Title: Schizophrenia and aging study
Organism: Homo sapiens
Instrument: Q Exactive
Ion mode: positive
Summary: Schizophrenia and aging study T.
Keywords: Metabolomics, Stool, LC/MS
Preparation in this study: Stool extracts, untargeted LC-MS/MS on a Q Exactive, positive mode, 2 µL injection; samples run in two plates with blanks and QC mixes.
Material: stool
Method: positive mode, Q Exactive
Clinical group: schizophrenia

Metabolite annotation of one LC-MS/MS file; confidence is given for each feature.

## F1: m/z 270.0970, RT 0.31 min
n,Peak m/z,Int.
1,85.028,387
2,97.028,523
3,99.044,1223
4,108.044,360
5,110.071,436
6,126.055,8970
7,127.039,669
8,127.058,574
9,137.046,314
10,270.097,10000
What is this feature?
The ion is C12H16NO6+. (p = 0.98).
Peak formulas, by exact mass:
- 85.028 C4H5O2+
- 97.028 C5H5O2+
- 99.044 C5H7O2+
- 108.044 C6H6NO+
- 126.055 C6H8NO2+
- 127.039 C6H7O3+
- 270.097 C12H16NO6+ (precursor)

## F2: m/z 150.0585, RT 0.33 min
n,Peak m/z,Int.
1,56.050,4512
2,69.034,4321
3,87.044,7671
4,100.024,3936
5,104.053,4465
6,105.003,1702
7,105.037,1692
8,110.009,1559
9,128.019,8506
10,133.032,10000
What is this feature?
C5H12NO2S+; most likely C5H11NO2S as [M+H]+. No structure assigned. (p = 0.94).
Peak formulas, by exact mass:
- 56.050 C3H6N+ loss of C2H6O2S
- 69.034 C4H5O+ loss of CH7NOS
- 87.044 C4H7O2+ loss of CH5NS
- 104.053 C4H10NS+ loss of CH2O2
- 105.037 C4H9OS+ loss of CH3NO
- 133.032 C5H9O2S+ loss of NH3
Possible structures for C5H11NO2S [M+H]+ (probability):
- Methionine, CSCCC(N)C(=O)O: 18%
- not listed: 82%

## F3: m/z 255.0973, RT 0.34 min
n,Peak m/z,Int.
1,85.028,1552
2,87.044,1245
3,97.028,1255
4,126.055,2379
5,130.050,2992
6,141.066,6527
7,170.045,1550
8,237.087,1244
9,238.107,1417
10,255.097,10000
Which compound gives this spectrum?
The ion is C11H15N2O5+. (p = 0.99).
Peak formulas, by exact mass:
- 85.028 C4H5O2+
- 87.044 C4H7O2+
- 97.028 C5H5O2+
- 126.055 C6H8NO2+
- 130.050 C5H8NO3+
- 141.066 C6H9N2O2+
- 170.045 C7H8NO4+ loss of C4H7NO
- 237.087 C11H13N2O4+ loss of H2O
- 255.097 C11H15N2O5+ (precursor)

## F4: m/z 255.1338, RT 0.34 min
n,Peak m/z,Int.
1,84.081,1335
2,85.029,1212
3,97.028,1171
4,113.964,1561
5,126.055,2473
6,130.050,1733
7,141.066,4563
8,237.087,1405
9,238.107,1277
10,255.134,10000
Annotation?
The ion is C12H19N2O4+. (p = 0.99).
Peak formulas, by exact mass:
- 84.081 C5H10N+
- 85.029 C4H5O2+
- 97.028 C5H5O2+
- 126.055 C6H8NO2+
- 130.050 C5H8NO3+
- 141.066 C6H9N2O2+
- 238.107 C12H16NO4+ loss of NH3
- 255.134 C12H19N2O4+ (precursor)

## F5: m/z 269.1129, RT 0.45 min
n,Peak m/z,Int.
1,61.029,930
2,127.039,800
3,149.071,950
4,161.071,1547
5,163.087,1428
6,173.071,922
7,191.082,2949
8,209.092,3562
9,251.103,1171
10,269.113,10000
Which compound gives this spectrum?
C12H17N2O5+; most likely C12H16N2O5 as [M+H]+. No structure assigned. (p = 0.88).
Peak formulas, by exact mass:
- 61.029 C2H5O2+
- 127.039 C6H7O3+
- 149.071 C8H9N2O+
- 161.071 C9H9N2O+
- 163.087 C9H11N2O+
- 173.071 C10H9N2O+ loss of C2H8O4
- 191.082 C10H11N2O2+ loss of C2H6O3
- 209.092 C10H13N2O3+ loss of C2H4O2
- 251.103 C12H15N2O4+ loss of H2O
- 269.113 C12H17N2O5+ (precursor)
